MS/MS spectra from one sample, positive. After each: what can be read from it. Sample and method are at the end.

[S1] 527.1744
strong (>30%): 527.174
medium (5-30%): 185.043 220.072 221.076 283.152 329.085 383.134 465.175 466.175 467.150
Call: Likely formula C22H32O13 ([M+Na]+, ion C22H32NaO13+). Likely class: Saccharolipids. Retention 170 s.
Structure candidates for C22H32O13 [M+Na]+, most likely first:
  COc1cc(CC(O)CO)ccc1OC1OC(COC(=O)CC(C)(O)CC(=O)O)C(O)C(O)C1O (in silico) 17%
  not listed 83%
Peak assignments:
  527.174 C22H32NaO13+ precursor
  465.175 C21H30NaO10+ (loss of CH2O3)
  329.085 C12H18NaO9+
  185.043 C6H10NaO5+

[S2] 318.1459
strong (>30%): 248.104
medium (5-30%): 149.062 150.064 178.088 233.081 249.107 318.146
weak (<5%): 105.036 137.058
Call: Likely formula C16H19N3O4 ([M+H]+, ion C16H20N3O4+). Retention 171 s.
Peak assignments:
  318.146 C16H20N3O4+ precursor
  248.104 C12H14N3O3+ (loss of C4H6O)
  178.088 C10H12NO2+
  149.062 C9H9O2+
  137.058 C3H9N2O4+
  105.036 C7H5O+

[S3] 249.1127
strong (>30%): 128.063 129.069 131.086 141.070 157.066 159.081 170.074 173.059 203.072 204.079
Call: Composition C14H17O4+; not identified further. Retention 191 s.
Peak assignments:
  203.072 C12H11O3+ (loss of C2H6O)
  159.081 C11H11O+ (loss of C3H6O3)
  157.066 C11H9O+ (loss of C3H8O3)
  141.070 C11H9+
  131.086 C10H11+
  129.069 C10H9+

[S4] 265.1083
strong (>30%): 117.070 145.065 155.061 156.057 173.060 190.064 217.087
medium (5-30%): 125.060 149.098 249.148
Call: Composition C14H17O5+; not identified further. Retention 212 s.
Structure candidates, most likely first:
  COC(=O)C=CC=Cc1cc(OC)c(O)c(OC)c1 as [M+H]+ 6%
  COc1cc(C2OCC3C(O)OCC23)cc(OC)c1O as [M+H-H2O]+ 5%
  not listed 89%
Peak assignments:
  217.087 C13H13O3+ (loss of CH4O2)
  173.060 C11H9O2+ (loss of C3H8O3)
  149.098 C10H13O+
  145.065 C10H9O+
  125.060 C7H9O2+
  117.070 C9H9+

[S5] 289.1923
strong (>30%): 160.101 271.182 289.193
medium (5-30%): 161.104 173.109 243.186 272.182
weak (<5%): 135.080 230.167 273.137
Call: Likely formula C17H24N2O2 ([M+H]+, ion C17H25N2O2+). Retention 230 s.
Structure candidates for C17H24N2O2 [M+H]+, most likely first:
  Cc1cc2nc(CCCCCCCC(=O)O)[nH]c2cc1C (in silico) 12%
  not listed 88%
Peak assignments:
  289.193 C17H25N2O2+ precursor
  271.182 C17H23N2O+ (loss of H2O)
  243.186 C16H23N2+ (loss of CH2O2)
  173.109 C11H13N2+

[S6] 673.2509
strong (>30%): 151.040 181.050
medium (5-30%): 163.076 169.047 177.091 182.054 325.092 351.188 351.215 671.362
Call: No confident match or formula. Retention 238 s.

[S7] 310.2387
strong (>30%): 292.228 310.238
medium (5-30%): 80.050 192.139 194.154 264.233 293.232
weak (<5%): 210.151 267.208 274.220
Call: Composition C18H32NO3+; not identified further. Retention 247 s.
Peak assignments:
  310.238 C18H32NO3+ precursor
  292.228 C18H30NO2+ (loss of H2O)
  274.220 C18H28NO+ (loss of 2 H2O)
  264.233 C17H30NO+ (loss of CH2O2)
  210.151 C12H20NO2+
  194.154 C12H20NO+
  192.139 C12H18NO+
  80.050 C5H6N+

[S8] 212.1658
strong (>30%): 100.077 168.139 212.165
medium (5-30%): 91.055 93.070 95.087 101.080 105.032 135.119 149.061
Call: Composition C12H22NO2+; not identified further. Retention 265 s.
Peak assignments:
  212.165 C12H22NO2+ precursor
  168.139 C10H18NO+ (loss of C2H4O)
  135.119 C10H15+ (loss of C2H7NO2)
  100.077 C5H10NO+
  95.087 C7H11+
  93.070 C7H9+
  91.055 C7H7+

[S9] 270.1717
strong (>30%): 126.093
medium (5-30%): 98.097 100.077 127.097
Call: Likely formula C14H23NO4 ([M+H]+, ion C14H24NO4+). Retention 265 s.
Peak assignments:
  126.093 C7H12NO+
  100.077 C5H10NO+
  98.097 C6H12N+

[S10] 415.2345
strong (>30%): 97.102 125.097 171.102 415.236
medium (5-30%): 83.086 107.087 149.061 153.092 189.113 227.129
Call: Composition C21H35O8+; not identified further. Retention 285 s.
Peak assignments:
  415.236 C21H35O8+ precursor
  227.129 C12H19O4+
  189.113 C9H17O4+
  171.102 C9H15O3+
  153.092 C9H13O2+
  149.061 C9H9O2+
  125.097 C8H13O+
  107.087 C8H11+
  97.102 C7H13+
  83.086 C6H11+

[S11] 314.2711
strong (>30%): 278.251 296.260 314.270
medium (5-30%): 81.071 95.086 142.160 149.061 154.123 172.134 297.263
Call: Likely formula C18H35NO3 ([M+H]+, ion C18H36NO3+). Retention 288 s.
Peak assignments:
  314.270 C18H36NO3+ precursor
  296.260 C18H34NO2+ (loss of H2O)
  278.251 C18H32NO+ (loss of 2 H2O)
  172.134 C9H18NO2+
  154.123 C9H16NO+
  142.160 C9H20N+
  95.086 C7H11+
  81.071 C6H9+

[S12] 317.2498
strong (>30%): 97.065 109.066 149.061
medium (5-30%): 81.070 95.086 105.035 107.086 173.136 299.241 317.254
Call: Likely formula C21H32O2 ([M+H]+, ion C21H33O2+). Likely class: Steroids and steroid derivatives. Retention 340 s.
Structure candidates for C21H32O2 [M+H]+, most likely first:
  20-hydroxypregn-4-en-3-one, CC(O)C1CCC2C3CCC4=CC(=O)CCC4(C)C3CCC12C 34%
  Calusterone, CC1CC2=CC(=O)CCC2(C)C2CCC3(C)C(CCC3(C)O)C12 8%
  C=C1CCC(O)CC1=CC=C1CCCC2(C)C1CCC2C(C)O 7%
  CC1CC2=CC(=O)CCC2(C)C2CCC3(C)C(O)CCC3C12C 7%
  Ethyltestosterone, CCC1(O)CCC2C3CCC4=CC(=O)CCC4(C)C3CCC21C 4%
  not listed 40%
Peak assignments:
  317.254 C21H33O2+ precursor
  299.241 C21H31O+ (loss of H2O)
  173.136 C13H17+
  149.061 C9H9O2+
  109.066 C7H9O+
  107.086 C8H11+
  105.035 C7H5O+
  97.065 C6H9O+
  95.086 C7H11+
  81.070 C6H9+

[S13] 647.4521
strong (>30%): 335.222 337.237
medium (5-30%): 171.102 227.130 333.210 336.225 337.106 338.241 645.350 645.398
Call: Composition C36H64NaO8+; not identified further. Retention 347 s.
Peak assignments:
  227.130 C12H19O4+
  171.102 C9H15O3+

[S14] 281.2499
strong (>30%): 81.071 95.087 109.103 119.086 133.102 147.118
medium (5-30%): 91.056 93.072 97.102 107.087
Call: Composition C18H33O2+; not identified further. Likely class: Fatty Acyls. Retention 359 s.
Peak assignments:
  147.118 C11H15+
  133.102 C10H13+
  119.086 C9H11+
  109.103 C8H13+
  107.087 C8H11+
  97.102 C7H13+
  95.087 C7H11+
  93.072 C7H9+
  91.056 C7H7+
  81.071 C6H9+

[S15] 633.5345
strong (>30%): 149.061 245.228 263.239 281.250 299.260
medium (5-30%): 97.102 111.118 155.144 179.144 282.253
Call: Composition C36H73O8+; not identified further. Likely class: Fatty Acyls. Retention 359 s.
Peak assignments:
  299.260 C18H35O3+
  281.250 C18H33O2+
  263.239 C18H31O+
  245.228 C18H29+
  179.144 C12H19O+
  155.144 C10H19O+
  149.061 C9H9O2+
  111.118 C8H15+
  97.102 C7H13+

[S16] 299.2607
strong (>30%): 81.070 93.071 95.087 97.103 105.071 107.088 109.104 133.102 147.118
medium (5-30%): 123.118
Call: Level 3: related to FA 18:2, with +H2O (+18.0106 Da). 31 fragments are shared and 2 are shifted. Ion formula C18H35O3+. The formula is firmer than the structure. Co-elutes with S15, which gives this ion as a fragment: possibly formed in the source. Retention 360 s.
Peak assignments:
  147.118 C11H15+
  133.102 C10H13+
  123.118 C9H15+
  109.104 C8H13+
  107.088 C8H11+
  105.071 C8H9+
  97.103 C7H13+
  95.087 C7H11+
  93.071 C7H9+
  81.070 C6H9+

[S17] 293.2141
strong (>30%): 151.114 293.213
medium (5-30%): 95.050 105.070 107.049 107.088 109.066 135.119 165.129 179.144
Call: Composition C18H29O3+; not identified further. Likely class: Fatty Acyls. Retention 369 s.
Peak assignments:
  293.213 C18H29O3+ precursor
  179.144 C12H19O+
  165.129 C11H17O+
  151.114 C10H15O+
  135.119 C10H15+
  109.066 C7H9O+
  107.088 C8H11+
  107.049 C7H7O+
  105.070 C8H9+
  95.050 C6H7O+

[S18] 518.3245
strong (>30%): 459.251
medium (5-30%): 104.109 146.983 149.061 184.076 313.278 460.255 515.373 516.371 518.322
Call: Lipid LPC 16:0 (C24H50NO7P, [M+Na]+); chains and positions are not fixed. Retention 383 s.
Peak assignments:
  518.322 C24H50NNaO7P+ precursor
  459.251 C21H41NaO7P+ (loss of C3H9N)
  313.278 C19H37O3+
  149.061 C9H9O2+
  146.983 C2H5NaO4P+
  104.109 C5H14NO+

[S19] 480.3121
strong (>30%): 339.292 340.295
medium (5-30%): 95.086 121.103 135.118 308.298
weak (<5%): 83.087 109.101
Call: [M+H]+ of LPE 18:1, C23H46NO7P (rule-based lipid annotation). Retention 384 s.
Peak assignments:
  339.292 C21H39O3+
  308.298 C20H38NO+
  135.118 C10H15+
  121.103 C9H13+
  109.101 C8H13+
  95.086 C7H11+
  83.087 C6H11+

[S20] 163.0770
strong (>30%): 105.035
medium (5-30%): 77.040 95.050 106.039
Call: Composition C10H11O2+; not identified further. Retention 390 s.
Structure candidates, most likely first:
  Allyl benzoate, C=CCOC(=O)c1ccccc1 as [M+H]+ 21%
  Benzoylacetone, CC(=O)CC(=O)c1ccccc1 as [M+H]+ 11%
  3-hydroxypropyl benzoate, O=C(OCCCO)c1ccccc1 as [M+H-H2O]+ 6%
  not listed 62%
Peak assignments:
  105.035 C7H5O+ (loss of C3H6O)
  95.050 C6H7O+ (loss of C4H4O)
  77.040 C6H5+ (loss of C4H6O2)

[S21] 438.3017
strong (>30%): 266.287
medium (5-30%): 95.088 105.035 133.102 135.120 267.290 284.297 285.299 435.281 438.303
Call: Likely formula C21H44NO6P ([M+H]+, ion C21H45NO6P+). Likely class: Glycerophospholipids. Retention 391 s.
Peak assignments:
  438.303 C21H45NO6P+ precursor
  284.297 C18H38NO+
  266.287 C18H36N+
  135.120 C10H15+
  133.102 C10H13+
  105.035 C7H5O+
  95.088 C7H11+

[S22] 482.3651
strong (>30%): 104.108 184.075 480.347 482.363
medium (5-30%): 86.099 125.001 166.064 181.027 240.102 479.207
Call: Tentative: LPC O-16:0 (C24H52NO6P, [M+H]+). Compound class: ether lysophosphatidylcholine. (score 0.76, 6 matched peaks). Retention 392 s.
Peak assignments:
  482.363 C24H53NO6P+ precursor
  184.075 C5H15NO4P+
  166.064 C5H13NO3P+
  125.001 C2H6O4P+
  104.108 C5H14NO+
  86.099 C5H12N+

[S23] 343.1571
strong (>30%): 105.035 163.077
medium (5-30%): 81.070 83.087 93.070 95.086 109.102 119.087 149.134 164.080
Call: Composition C20H23O5+; not identified further. Likely class: Benzene and substituted derivatives. Retention 392 s.
Structure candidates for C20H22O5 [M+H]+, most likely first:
  Di(propylene glycol) dibenzoate, CC(COCC(C)OC(=O)c1ccccc1)OC(=O)c1ccccc1 30%
  2-(2-benzoyloxypropoxy)propyl benzoate, CC(COC(=O)c1ccccc1)OCC(C)OC(=O)c1ccccc1 22%
  3-(3-benzoyloxypropoxy)propyl benzoate, O=C(OCCCOCCCOC(=O)c1ccccc1)c1ccccc1 12%
  2-(1-benzoyloxypropan-2-yloxy)propyl benzoate, CC(COC(=O)c1ccccc1)OC(C)COC(=O)c1ccccc1 6%
  not listed 30%
Peak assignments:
  163.077 C10H11O2+
  149.134 C11H17+
  119.087 C9H11+
  109.102 C8H13+
  105.035 C7H5O+
  95.086 C7H11+
  93.070 C7H9+
  83.087 C6H11+
  81.070 C6H9+

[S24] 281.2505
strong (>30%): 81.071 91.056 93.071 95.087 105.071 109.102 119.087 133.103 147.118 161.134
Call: Composition C18H33O2+; not identified further. Likely class: Fatty Acyls. Retention 397 s.
Peak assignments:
  147.118 C11H15+
  133.103 C10H13+
  119.087 C9H11+
  109.102 C8H13+
  105.071 C8H9+
  95.087 C7H11+
  93.071 C7H9+
  91.056 C7H7+
  81.071 C6H9+

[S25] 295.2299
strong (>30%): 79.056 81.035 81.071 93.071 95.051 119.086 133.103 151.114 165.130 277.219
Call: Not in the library, but it fragments like 8-[3-oxo-2-[(E)-pent-2-enyl]cyclopenten-1-yl]octanoic acid (CCC=CCC1=C(CCCCCCCC(=O)O)CCC1=O) offset by +2.0157 = +H2. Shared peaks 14, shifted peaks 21. So [M+H]+ of C18H30O3. The link is tentative. Retention 401 s.
Peak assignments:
  277.219 C18H29O2+ (loss of H2O)
  165.130 C11H17O+
  151.114 C10H15O+
  133.103 C10H13+
  119.086 C9H11+
  95.051 C6H7O+
  93.071 C7H9+
  81.071 C6H9+
  79.056 C6H7+

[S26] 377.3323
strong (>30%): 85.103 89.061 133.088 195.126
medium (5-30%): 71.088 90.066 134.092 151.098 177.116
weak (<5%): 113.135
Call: Likely formula C21H44O5 ([M+H]+, ion C21H45O5+). Likely class: Organooxygen compounds. Retention 436 s.
Structure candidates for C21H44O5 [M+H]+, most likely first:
  2-[2-[2-(2-tridecoxyethoxy)ethoxy]ethoxy]ethanol, CCCCCCCCCCCCCOCCOCCOCCOCCO 43%
  2-[2-[2-[2-(11-methyldodecoxy)ethoxy]ethoxy]ethoxy]ethanol, CC(C)CCCCCCCCCCOCCOCCOCCOCCO 5%
  not listed 52%
Peak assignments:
  151.098 C6H15O4+
  85.103 C6H13+
  71.088 C5H11+

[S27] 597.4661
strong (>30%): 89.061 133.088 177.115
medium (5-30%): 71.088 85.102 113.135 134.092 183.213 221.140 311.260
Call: Likely formula C31H64O10 ([M+H]+, ion C31H65O10+). Likely class: Organooxygen compounds. Retention 440 s.
Structure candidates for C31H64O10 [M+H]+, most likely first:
  CCCCCCCCCCCCCOCCOCCOCCOCCOCCOCCOCCOCCOCCO 29%
  CC(C)CCCCCCCCCCOCCOCCOCCOCCOCCOCCOCCOCCOCCO 4%
  not listed 67%
Peak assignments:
  311.260 C19H35O3+
  221.140 C10H21O5+
  183.213 C13H27+
  177.115 C8H17O4+
  133.088 C6H13O3+
  113.135 C8H17+
  89.061 C4H9O2+
  85.102 C6H13+

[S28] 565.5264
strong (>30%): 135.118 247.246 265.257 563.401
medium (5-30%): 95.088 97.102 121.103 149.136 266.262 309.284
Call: Composition C36H69O4+; not identified further. Likely class: Fatty Acyls. Retention 505 s.
Peak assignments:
  309.284 C20H37O2+
  265.257 C18H33O+
  247.246 C18H31+
  135.118 C10H15+
  121.103 C9H13+
  97.102 C7H13+

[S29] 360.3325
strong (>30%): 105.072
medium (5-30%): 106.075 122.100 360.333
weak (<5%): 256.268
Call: Composition C24H42NO+; not identified further. Likely class: Fatty Acyls. Retention 525 s.
Peak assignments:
  360.333 C24H42NO+ precursor
  256.268 C16H34NO+
  105.072 C8H9+

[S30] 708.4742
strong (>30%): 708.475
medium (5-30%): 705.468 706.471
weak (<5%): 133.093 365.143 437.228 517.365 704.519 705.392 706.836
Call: Unknown. Retention 529 s.

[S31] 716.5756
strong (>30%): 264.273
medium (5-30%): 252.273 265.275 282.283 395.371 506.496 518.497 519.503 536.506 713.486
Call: Likely formula C40H77NO9 ([M+H]+, ion C40H78NO9+). Likely class: Sphingolipids. Retention 578 s.
Peak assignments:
  536.506 C34H66NO3+
  518.497 C34H64NO2+
  506.496 C33H64NO2+
  282.283 C18H36NO+
  264.273 C18H34N+
  252.273 C17H34N+

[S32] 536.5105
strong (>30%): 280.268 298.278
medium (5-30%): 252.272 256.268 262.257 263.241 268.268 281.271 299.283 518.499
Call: Likely formula C34H65NO3 ([M+H]+, ion C34H66NO3+). Retention 583 s.
Peak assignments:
  518.499 C34H64NO2+ (loss of H2O)
  298.278 C18H36NO2+
  280.268 C18H34NO+
  268.268 C17H34NO+
  263.241 C18H31O+
  262.257 C18H32N+
  256.268 C16H34NO+
  252.272 C17H34N+

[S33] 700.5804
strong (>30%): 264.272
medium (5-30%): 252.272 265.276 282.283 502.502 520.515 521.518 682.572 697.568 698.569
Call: Level 3: HexCer 18:1;O2/16:0 | C40H77NO8 | [M+H]+. Retention 587 s.
Peak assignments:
  682.572 C40H76NO7+ (loss of H2O)
  520.515 C34H66NO2+
  502.502 C34H64NO+
  282.283 C18H36NO+
  264.272 C18H34N+
  252.272 C17H34N+

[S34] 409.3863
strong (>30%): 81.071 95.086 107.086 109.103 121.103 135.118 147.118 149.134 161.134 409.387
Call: Composition C30H49+; not identified further. Retention 604 s.
Peak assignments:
  409.387 C30H49+ precursor
  161.134 C12H17+
  149.134 C11H17+
  147.118 C11H15+
  135.118 C10H15+
  121.103 C9H13+
  109.103 C8H13+
  107.086 C8H11+
  95.086 C7H11+
  81.071 C6H9+

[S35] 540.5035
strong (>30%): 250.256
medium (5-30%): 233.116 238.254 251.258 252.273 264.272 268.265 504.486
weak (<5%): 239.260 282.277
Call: Composition C33H66NO4+; not identified further. Retention 606 s.
Peak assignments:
  504.486 C33H62NO2+ (loss of 2 H2O)
  268.265 C17H34NO+
  264.272 C18H34N+
  252.273 C17H34N+
  250.256 C17H32N+
  238.254 C16H32N+

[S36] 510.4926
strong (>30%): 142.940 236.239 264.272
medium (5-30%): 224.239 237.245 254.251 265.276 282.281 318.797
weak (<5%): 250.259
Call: Level 3: Cer 32:1;O2 | C32H63NO3 | [M+H]+. Retention 611 s.
Peak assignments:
  282.281 C18H36NO+
  264.272 C18H34N+
  254.251 C16H32NO+
  236.239 C16H30N+
  224.239 C15H30N+

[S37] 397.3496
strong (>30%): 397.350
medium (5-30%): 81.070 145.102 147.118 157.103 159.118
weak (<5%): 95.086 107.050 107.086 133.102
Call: Composition C28H45O+; not identified further. Likely class: Steroids and steroid derivatives. Retention 620 s.
Structure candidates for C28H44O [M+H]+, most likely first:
  ergosta-5,7,24(28)-trien-3beta-ol, C=C(CCC(C)C1CCC2C3=CC=C4CC(O)CCC4(C)C3CCC21C)C(C)C 21%
  not listed 79%
Peak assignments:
  397.350 C28H45O+ precursor
  159.118 C12H15+
  157.103 C12H13+
  147.118 C11H15+
  145.102 C11H13+
  133.102 C10H13+
  107.086 C8H11+
  107.050 C7H7O+
  95.086 C7H11+
  81.070 C6H9+

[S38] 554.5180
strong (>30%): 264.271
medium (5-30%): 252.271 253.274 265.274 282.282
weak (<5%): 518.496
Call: Likely formula C34H67NO4 ([M+H]+, ion C34H68NO4+). Likely class: Sphingolipids. Retention 622 s.
Peak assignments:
  518.496 C34H64NO2+ (loss of 2 H2O)
  282.282 C18H36NO+
  264.271 C18H34N+
  252.271 C17H34N+

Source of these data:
Organism: Homo sapiens
Instrument: maXis
Preparation in this study: Swabs extracted in 90% ethanol; samples injected in 50% MeOH with 1 uM sulfadimethoxine; C18 reversed-phase UHPLC on a Bruker maXis Impact, positive mode MS/MS.
Sample metadata: material: rectal swab; clinical group: pregnant; method: C18 RP-UHPLC, positive, Bruker maXis Impact; treatment: before probiotic supplement
Dataset: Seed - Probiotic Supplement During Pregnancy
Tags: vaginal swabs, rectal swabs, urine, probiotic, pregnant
